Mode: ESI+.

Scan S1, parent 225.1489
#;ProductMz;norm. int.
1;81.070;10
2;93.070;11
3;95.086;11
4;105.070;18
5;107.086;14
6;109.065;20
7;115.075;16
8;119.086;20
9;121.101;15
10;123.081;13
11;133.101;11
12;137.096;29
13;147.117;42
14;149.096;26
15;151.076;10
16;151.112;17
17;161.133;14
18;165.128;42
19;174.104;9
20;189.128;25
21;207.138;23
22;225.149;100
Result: Composition C13H21O3+; not identified further. Retention time: 2.1 min.
Annotated peaks: 81.070 = C6H9+; 93.070 = C7H9+; 95.086 = C7H11+; 105.070 = C8H9+; 107.086 = C8H11+; 109.065 = C7H9O+; 115.075 = C6H11O2+; 119.086 = C9H11+; 121.101 = C9H13+; 123.081 = C8H11O+; 133.101 = C10H13+ (loss of C3H8O3); 137.096 = C9H13O+ (loss of C4H8O2); 147.117 = C11H15+ (loss of C2H6O3); 149.096 = C10H13O+ (loss of C3H8O2); 151.076 = C9H11O2+ (loss of C4H10O); 151.112 = C10H15O+ (loss of C3H6O2); 161.133 = C12H17+ (loss of CH2O2 + H2O); 165.128 = C11H17O+ (loss of C2H4O2); 174.104 = C12H14O+•; 189.128 = C13H17O+ (loss of 2 H2O); 207.138 = C13H19O2+ (loss of H2O); 225.149 = C13H21O3+ (precursor)

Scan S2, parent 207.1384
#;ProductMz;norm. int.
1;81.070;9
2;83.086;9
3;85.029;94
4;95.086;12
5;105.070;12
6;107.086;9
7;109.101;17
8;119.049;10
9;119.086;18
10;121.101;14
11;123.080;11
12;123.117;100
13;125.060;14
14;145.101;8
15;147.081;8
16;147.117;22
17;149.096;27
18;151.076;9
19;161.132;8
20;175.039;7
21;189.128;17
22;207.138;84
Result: Composition C13H19O2+; not identified further. Retention time: 1.9 min.
Annotated peaks: 81.070 = C6H9+; 83.086 = C6H11+; 85.029 = C4H5O2+; 95.086 = C7H11+; 105.070 = C8H9+; 107.086 = C8H11+; 109.101 = C8H13+ (loss of C5H6O2); 119.049 = C8H7O+ (loss of C5H12O); 119.086 = C9H11+ (loss of C4H8O2); 121.101 = C9H13+ (loss of C4H6O2); 123.080 = C8H11O+ (loss of C5H8O); 123.117 = C9H15+ (loss of C4H4O2); 125.060 = C7H9O2+ (loss of C6H10); 145.101 = C11H13+ (loss of C2H6O2); 147.081 = C10H11O+ (loss of C3H8O); 147.117 = C11H15+ (loss of C2H4O2); 149.096 = C10H13O+ (loss of C3H6O); 151.076 = C9H11O2+ (loss of C4H8); 161.132 = C12H17+ (loss of CH2O2); 189.128 = C13H17O+ (loss of H2O); 207.138 = C13H19O2+ (precursor)

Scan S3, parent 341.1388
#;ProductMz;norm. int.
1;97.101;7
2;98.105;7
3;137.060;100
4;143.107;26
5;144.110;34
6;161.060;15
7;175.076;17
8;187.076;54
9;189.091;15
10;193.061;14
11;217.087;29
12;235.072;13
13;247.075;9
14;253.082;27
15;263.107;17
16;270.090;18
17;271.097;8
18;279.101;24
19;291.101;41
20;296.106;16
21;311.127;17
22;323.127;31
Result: Composition C20H21O5+; not identified further. Retention time: 2.0 min.
Annotated peaks: 97.101 = C7H13+; 137.060 = C8H9O2+; 143.107 = C8H15O2+; 161.060 = C10H9O2+; 175.076 = C11H11O2+; 187.076 = C12H11O2+; 189.091 = C12H13O2+; 217.087 = C13H13O3+; 247.075 = C17H11O2+ (loss of C3H10O3); 263.107 = C18H15O2+ (loss of C2H6O3); 270.090 = C16H14O4+•; 271.097 = C16H15O4+ (loss of C4H6O); 279.101 = C18H15O3+ (loss of C2H6O2); 291.101 = C19H15O3+ (loss of CH6O2); 296.106 = C18H16O4+•; 311.127 = C19H19O4+ (loss of CH2O); 323.127 = C20H19O4+ (loss of H2O)

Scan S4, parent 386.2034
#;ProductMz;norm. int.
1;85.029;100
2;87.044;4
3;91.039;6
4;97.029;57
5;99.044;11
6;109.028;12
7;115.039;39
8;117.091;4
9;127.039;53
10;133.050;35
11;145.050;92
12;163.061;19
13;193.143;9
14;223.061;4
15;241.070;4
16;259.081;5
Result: Ion C15H32NO10+, likely [M+NH4]+ of C15H28O10; structure open. Retention time: 1.6 min.
Annotated peaks: 85.029 = C4H5O2+; 91.039 = C3H7O3+; 97.029 = C5H5O2+; 99.044 = C5H7O2+; 109.028 = C6H5O2+; 115.039 = C5H7O3+; 127.039 = C6H7O3+; 133.050 = C5H9O4+; 145.050 = C6H9O4+; 163.061 = C6H11O5+; 193.143 = C9H21O4+
Structure candidates for C15H28O10 [M+NH4]+, most likely first: CCCCOC1OC(COC2OCC(O)C(O)C2O)C(O)C(O)C1O (in silico): 0.07; CCC(C)OC1OC(COC2OCC(O)C(O)C2O)C(O)C(O)C1O (in silico): 0.05; CC(C)COC1OC(COC2OCC(O)C(O)C2O)C(O)C(O)C1O (in silico): 0.04; none of these: 0.84

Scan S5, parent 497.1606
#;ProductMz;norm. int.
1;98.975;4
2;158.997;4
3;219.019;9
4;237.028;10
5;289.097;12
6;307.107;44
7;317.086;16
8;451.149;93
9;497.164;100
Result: Not annotated. Retention time: 1.7 min.

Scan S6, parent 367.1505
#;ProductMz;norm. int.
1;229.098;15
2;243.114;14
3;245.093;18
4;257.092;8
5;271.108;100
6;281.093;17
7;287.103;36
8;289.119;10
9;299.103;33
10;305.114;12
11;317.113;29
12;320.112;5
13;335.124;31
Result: Ion C17H23N2O7+, likely [M+H]+ of C17H22N2O7; structure open. Retention time: 1.9 min.
Annotated peaks: 229.098 = C13H13N2O2+; 243.114 = C14H15N2O2+; 245.093 = C13H13N2O3+; 257.092 = C14H13N2O3+; 271.108 = C15H15N2O3+ (loss of C2H8O4); 281.093 = C16H13N2O3+ (loss of CH10O4); 287.103 = C15H15N2O4+ (loss of C2H8O3); 289.119 = C15H17N2O4+ (loss of C2H6O3); 299.103 = C16H15N2O4+ (loss of CH8O3); 305.114 = C15H17N2O5+ (loss of C2H6O2); 317.113 = C16H17N2O5+ (loss of CH6O2); 320.112 = C16H18NO6+ (loss of CH5NO); 335.124 = C16H19N2O6+ (loss of CH4O)

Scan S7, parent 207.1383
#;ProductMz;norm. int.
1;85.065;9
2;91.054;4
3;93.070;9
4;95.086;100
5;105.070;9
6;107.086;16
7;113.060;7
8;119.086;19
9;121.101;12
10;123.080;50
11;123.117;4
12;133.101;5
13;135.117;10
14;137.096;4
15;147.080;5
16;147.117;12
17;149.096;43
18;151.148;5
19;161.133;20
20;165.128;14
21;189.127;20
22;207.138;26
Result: Composition C13H19O2+; not identified further. Retention time: 2.0 min.
Annotated peaks: 85.065 = C5H9O+; 91.054 = C7H7+; 93.070 = C7H9+; 95.086 = C7H11+; 105.070 = C8H9+; 107.086 = C8H11+; 113.060 = C6H9O2+ (loss of C7H10); 119.086 = C9H11+ (loss of C4H8O2); 121.101 = C9H13+ (loss of C4H6O2); 123.080 = C8H11O+ (loss of C5H8O); 133.101 = C10H13+ (loss of C3H6O2); 135.117 = C10H15+ (loss of C3H4O2); 147.080 = C10H11O+ (loss of C3H8O); 147.117 = C11H15+ (loss of C2H4O2); 149.096 = C10H13O+ (loss of C3H6O); 151.148 = C11H19+ (loss of C2O2); 161.133 = C12H17+ (loss of CH2O2); 165.128 = C11H17O+ (loss of C2H2O); 189.127 = C13H17O+ (loss of H2O); 207.138 = C13H19O2+ (precursor)

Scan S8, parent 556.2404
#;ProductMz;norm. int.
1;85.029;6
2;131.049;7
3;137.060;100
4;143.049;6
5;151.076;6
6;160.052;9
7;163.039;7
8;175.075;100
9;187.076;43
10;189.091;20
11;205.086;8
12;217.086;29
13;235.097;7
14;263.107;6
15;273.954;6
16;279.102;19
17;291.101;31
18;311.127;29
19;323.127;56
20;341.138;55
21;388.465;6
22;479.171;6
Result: [M+NH4]+ of C26H34O12: COc1cc(C(O)C2COC(c3ccc(OC4OC(CO)C(O)C(O)C4O)c(OC)c3)C2CO)ccc1O, or an isomer much like it. Retention time: 2.1 min.
Annotated peaks: 85.029 = C4H5O2+; 131.049 = C9H7O+; 137.060 = C8H9O2+; 143.049 = C10H7O+; 151.076 = C9H11O2+; 163.039 = C9H7O3+; 175.075 = C11H11O2+; 187.076 = C12H11O2+; 189.091 = C12H13O2+; 205.086 = C12H13O3+; 217.086 = C13H13O3+; 235.097 = C13H15O4+; 263.107 = C18H15O2+; 279.102 = C18H15O3+; 291.101 = C19H15O3+
Structure candidates for C26H34O12 [M+NH4]+, most likely first: olivil 4-O-glucopyranoside, COc1cc(CC2(O)COC(c3ccc(OC4OC(CO)C(O)C(O)C4O)c(OC)c3)C2CO)ccc1O: 0.08; COc1cc(C(O)C2COC(c3ccc(OC4OC(CO)C(O)C(O)C4O)c(OC)c3)C2CO)ccc1O: 0.08; Olivil 4'-O-glucoside, COc1cc(C2OCC(O)(Cc3ccc(OC4OC(CO)C(O)C(O)C4O)c(OC)c3)C2CO)ccc1O: 0.06; COc1cc2c(cc1O)CC(O)(CO)C(CO)C2c1ccc(OC2OC(CO)C(O)C(O)C2O)c(OC)c1: 0.05; Tanegoside (Not validated), COc1cc(C2OCC(C(OC3OC(CO)C(O)C(O)C3O)c3ccc(O)c(OC)c3)C2CO)ccc1O: 0.04; none of these: 0.69

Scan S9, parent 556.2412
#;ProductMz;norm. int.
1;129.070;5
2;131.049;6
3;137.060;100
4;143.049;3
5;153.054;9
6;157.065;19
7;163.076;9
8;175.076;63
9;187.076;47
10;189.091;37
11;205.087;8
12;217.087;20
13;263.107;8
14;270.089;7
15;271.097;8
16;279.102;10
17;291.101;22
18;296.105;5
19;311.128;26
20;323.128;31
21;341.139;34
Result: [M+NH4]+ of C26H34O12; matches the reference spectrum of COc1cc(C(O)C2COC(c3ccc(OC4OC(CO)C(O)C(O)C4O)c(OC)c3)C2CO)ccc1O. A positional isomer or stereoisomer could give the same spectrum. Retention time: 1.7 min.
Annotated peaks: 137.060 = C8H9O2+; 153.054 = C8H9O3+; 157.065 = C11H9O+; 163.076 = C10H11O2+; 175.076 = C11H11O2+; 187.076 = C12H11O2+; 189.091 = C12H13O2+; 205.087 = C12H13O3+; 217.087 = C13H13O3+; 271.097 = C16H15O4+; 279.102 = C18H15O3+; 291.101 = C19H15O3+

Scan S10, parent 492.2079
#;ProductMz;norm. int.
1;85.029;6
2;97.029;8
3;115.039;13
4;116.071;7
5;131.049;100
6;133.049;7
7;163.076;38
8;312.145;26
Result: Composition C21H34NO12+; not identified further. Retention time: 1.8 min.
Annotated peaks: 85.029 = C4H5O2+; 97.029 = C5H5O2+; 115.039 = C5H7O3+; 131.049 = C9H7O+; 133.049 = C5H9O4+; 163.076 = C10H11O2+; 312.145 = C15H22NO6+

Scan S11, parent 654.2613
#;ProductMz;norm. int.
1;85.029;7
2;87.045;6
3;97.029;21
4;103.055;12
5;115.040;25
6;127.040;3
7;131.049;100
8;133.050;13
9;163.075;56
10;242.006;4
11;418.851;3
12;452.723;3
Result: Composition C27H44NO17+; not identified further. Retention time: 1.6 min.
Annotated peaks: 85.029 = C4H5O2+; 87.045 = C4H7O2+; 97.029 = C5H5O2+; 103.055 = C8H7+; 115.040 = C5H7O3+; 131.049 = C9H7O+; 133.050 = C5H9O4+; 163.075 = C10H11O2+

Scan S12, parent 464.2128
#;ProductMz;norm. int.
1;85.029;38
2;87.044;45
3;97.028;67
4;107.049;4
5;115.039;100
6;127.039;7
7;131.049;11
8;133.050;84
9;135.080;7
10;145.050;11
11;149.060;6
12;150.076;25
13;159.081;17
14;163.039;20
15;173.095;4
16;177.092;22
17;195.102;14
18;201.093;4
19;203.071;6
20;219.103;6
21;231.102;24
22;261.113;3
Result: Composition C20H34NO11+; not identified further. Retention time: 1.7 min.
Annotated peaks: 85.029 = C4H5O2+; 87.044 = C4H7O2+; 97.028 = C5H5O2+; 107.049 = C7H7O+; 115.039 = C5H7O3+; 127.039 = C6H7O3+; 131.049 = C9H7O+; 133.050 = C5H9O4+; 135.080 = C9H11O+; 145.050 = C6H9O4+; 149.060 = C9H9O2+; 150.076 = C5H12NO4+; 159.081 = C11H11O+; 163.039 = C9H7O3+; 177.092 = C11H13O2+; 195.102 = C11H15O3+; 203.071 = C12H11O3+; 231.102 = C14H15O3+

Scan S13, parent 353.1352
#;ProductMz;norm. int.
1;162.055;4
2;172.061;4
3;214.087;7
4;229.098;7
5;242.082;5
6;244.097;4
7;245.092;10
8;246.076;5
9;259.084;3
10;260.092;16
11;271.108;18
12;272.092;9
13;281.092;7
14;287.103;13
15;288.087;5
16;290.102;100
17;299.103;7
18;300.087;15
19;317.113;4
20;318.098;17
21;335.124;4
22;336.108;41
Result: Composition C16H21N2O7+; not identified further. Retention time: 1.7 min.
Annotated peaks: 214.087 = C13H12NO2+; 229.098 = C13H13N2O2+; 242.082 = C14H12NO3+; 244.097 = C14H14NO3+; 245.092 = C13H13N2O3+; 246.076 = C13H12NO4+; 260.092 = C14H14NO4+ (loss of C2H7NO3); 271.108 = C15H15N2O3+ (loss of CH6O4); 272.092 = C15H14NO4+ (loss of CH7NO3); 281.092 = C16H13N2O3+ (loss of H8O4); 287.103 = C15H15N2O4+ (loss of CH6O3); 288.087 = C15H14NO5+ (loss of CH7NO2); 290.102 = C15H16NO5+ (loss of CH5NO2); 299.103 = C16H15N2O4+ (loss of 3 H2O); 300.087 = C16H14NO5+ (loss of 2 H2O + NH3); 317.113 = C16H17N2O5+ (loss of 2 H2O); 318.098 = C16H16NO6+ (loss of H2O + NH3); 335.124 = C16H19N2O6+ (loss of H2O); 336.108 = C16H18NO7+ (loss of NH3)

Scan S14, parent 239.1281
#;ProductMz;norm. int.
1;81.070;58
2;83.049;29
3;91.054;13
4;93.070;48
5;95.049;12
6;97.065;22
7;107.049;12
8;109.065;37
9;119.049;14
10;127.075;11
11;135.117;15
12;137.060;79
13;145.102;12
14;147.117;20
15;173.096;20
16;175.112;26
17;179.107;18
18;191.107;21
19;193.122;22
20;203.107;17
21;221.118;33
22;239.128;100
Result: Composition C13H19O4+; not identified further. Retention time: 1.6 min.
Annotated peaks: 81.070 = C6H9+; 83.049 = C5H7O+; 91.054 = C7H7+; 93.070 = C7H9+; 95.049 = C6H7O+; 97.065 = C6H9O+; 107.049 = C7H7O+; 109.065 = C7H9O+; 119.049 = C8H7O+; 127.075 = C7H11O2+; 135.117 = C10H15+; 137.060 = C8H9O2+; 145.102 = C11H13+ (loss of C2H6O4); 147.117 = C11H15+ (loss of C2H4O4); 173.096 = C12H13O+ (loss of CH6O3); 175.112 = C12H15O+ (loss of CH2O2 + H2O); 179.107 = C11H15O2+ (loss of C2H4O2); 191.107 = C12H15O2+ (loss of CH4O2); 193.122 = C12H17O2+ (loss of CH2O2); 203.107 = C13H15O2+ (loss of 2 H2O); 221.118 = C13H17O3+ (loss of H2O); 239.128 = C13H19O4+ (precursor)

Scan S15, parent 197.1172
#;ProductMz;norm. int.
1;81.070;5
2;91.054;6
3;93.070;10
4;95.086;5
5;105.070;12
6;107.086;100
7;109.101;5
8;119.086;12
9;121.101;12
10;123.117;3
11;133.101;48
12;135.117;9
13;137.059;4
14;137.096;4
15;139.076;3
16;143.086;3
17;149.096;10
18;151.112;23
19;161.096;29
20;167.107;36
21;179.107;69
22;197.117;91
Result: Composition C11H17O3+; not identified further. Retention time: 2.2 min.
Annotated peaks: 81.070 = C6H9+; 91.054 = C7H7+; 93.070 = C7H9+; 95.086 = C7H11+; 105.070 = C8H9+ (loss of C3H8O3); 107.086 = C8H11+ (loss of C3H6O3); 109.101 = C8H13+ (loss of C3H4O3); 119.086 = C9H11+ (loss of C2H6O3); 121.101 = C9H13+ (loss of C2H4O3); 133.101 = C10H13+ (loss of CH2O2 + H2O); 135.117 = C10H15+ (loss of CH2O3); 137.096 = C9H13O+ (loss of C2H4O2); 149.096 = C10H13O+ (loss of CH4O2); 151.112 = C10H15O+ (loss of CH2O2); 161.096 = C11H13O+ (loss of 2 H2O); 167.107 = C10H15O2+ (loss of CH2O); 179.107 = C11H15O2+ (loss of H2O); 197.117 = C11H17O3+ (precursor)

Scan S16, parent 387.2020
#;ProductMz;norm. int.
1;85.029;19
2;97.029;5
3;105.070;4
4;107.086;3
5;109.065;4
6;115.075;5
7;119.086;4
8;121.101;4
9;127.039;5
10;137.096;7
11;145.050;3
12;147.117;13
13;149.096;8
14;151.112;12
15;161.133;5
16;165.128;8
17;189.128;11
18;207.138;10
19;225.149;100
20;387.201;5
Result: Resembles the [M+H]+ spectrum of Megastigm-5-en-4-one 9-glucoside (CC1=C(CCC(C)OC2OC(CO)C(O)C(O)C2O)C(C)(C)CCC1=O, m/z 373.2221); the precursor differs by +O -H2. That gives C19H30O8 ([M+H]+). Treat the relationship as a lead only. Retention time: 2.1 min.
Annotated peaks: 85.029 = C4H5O2+; 97.029 = C5H5O2+; 105.070 = C8H9+; 107.086 = C8H11+; 109.065 = C7H9O+; 119.086 = C9H11+; 121.101 = C9H13+; 127.039 = C6H7O3+; 137.096 = C9H13O+; 145.050 = C6H9O4+; 147.117 = C11H15+; 149.096 = C10H13O+; 165.128 = C11H17O+; 189.128 = C13H17O+; 207.138 = C13H19O2+; 225.149 = C13H21O3+; 387.201 = C19H31O8+ (precursor)

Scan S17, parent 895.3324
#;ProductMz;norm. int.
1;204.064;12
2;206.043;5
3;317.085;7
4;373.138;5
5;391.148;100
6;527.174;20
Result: Unknown. Retention time: 1.8 min.

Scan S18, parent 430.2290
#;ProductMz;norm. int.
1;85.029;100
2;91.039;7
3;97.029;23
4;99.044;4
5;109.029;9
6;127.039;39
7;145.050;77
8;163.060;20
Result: Ion C17H36NO11+, likely [M+NH4]+ of C17H32O11; structure open. Retention time: 1.7 min.
Annotated peaks: 85.029 = C4H5O2+; 91.039 = C3H7O3+; 97.029 = C5H5O2+; 99.044 = C5H7O2+; 109.029 = C6H5O2+; 127.039 = C6H7O3+; 145.050 = C6H9O4+; 163.060 = C6H11O5+
Structure candidates for C17H32O11 [M+NH4]+, most likely first: CCCCCOC1OC(CO)C(OC2OC(CO)C(O)C(O)C2O)C(O)C1O: 0.07; CCCC(C)OC1OC(COC2OC(CO)C(O)C(O)C2O)C(O)C(O)C1O: 0.04; Isopentyl gentiobioside, CC(C)CCOC1OC(COC2OC(CO)C(O)C(O)C2O)C(O)C(O)C1O: 0.03; none of these: 0.86

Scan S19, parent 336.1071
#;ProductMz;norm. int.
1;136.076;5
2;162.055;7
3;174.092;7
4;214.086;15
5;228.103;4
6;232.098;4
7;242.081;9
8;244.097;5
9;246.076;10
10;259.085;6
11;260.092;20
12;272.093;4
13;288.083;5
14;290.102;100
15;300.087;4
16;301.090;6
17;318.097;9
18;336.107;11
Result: Ion formula probably C16H18NO7+. Possibly an in-source product of S13. Retention time: 1.7 min.
Annotated peaks: 136.076 = C8H10NO+; 162.055 = C9H8NO2+; 174.092 = C11H12NO+; 214.086 = C13H12NO2+; 242.081 = C14H12NO3+ (loss of C2H6O4); 244.097 = C14H14NO3+ (loss of C2H4O4); 246.076 = C13H12NO4+ (loss of C3H6O3); 260.092 = C14H14NO4+ (loss of C2H4O3); 290.102 = C15H16NO5+ (loss of CH2O2); 318.097 = C16H16NO6+ (loss of H2O); 336.107 = C16H18NO7+ (precursor)

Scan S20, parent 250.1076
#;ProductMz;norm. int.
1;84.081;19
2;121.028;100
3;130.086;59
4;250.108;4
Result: Ion C13H16NO4+, likely [M+H]+ of C13H15NO4; structure open. Retention time: 2.2 min.
Annotated peaks: 84.081 = C5H10N+; 121.028 = C7H5O2+; 130.086 = C6H12NO2+; 250.108 = C13H16NO4+ (precursor)
Structure candidates for C13H15NO4 [M+H]+, most likely first: 1-(4-hydroxybenzoyl)piperidine-2-carboxylic acid, O=C(O)C1CCCCN1C(=O)c1ccc(O)cc1: 0.12; 1-(4-hydroxybenzoyl)-2-methylpyrrolidine-2-carboxylic acid, CC1(C(=O)O)CCCN1C(=O)c1ccc(O)cc1: 0.05; none of these: 0.83

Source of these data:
Organism or sample type: Cucumis melo
Instrument: Q Exactive
Treatment: Bacillus FZB42
Material: leaf 6
Dataset: bacterized plants
